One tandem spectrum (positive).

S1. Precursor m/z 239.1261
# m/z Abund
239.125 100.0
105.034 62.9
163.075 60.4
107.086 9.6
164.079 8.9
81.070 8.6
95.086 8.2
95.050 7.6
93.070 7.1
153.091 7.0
Ion C11H20NaO4+, likely [M+Na]+ of C11H20O4; structure open. This ion alone may not settle the call. Retention time: 4.0 min.
Assigned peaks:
239.125 C11H20NaO4+ (precursor)
153.091 C9H13O2+
107.086 C8H11+
105.034 C7H5O+
95.086 C7H11+
95.050 C6H7O+
93.070 C7H9+
81.070 C6H9+

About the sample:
Listed for the study as a whole: Homo sapiens, environmental samples
MS platform: Orbitrap (Q-Exactive)
Preparation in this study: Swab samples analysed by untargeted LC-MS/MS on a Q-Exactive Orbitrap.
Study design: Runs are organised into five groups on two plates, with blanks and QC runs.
Material: swab
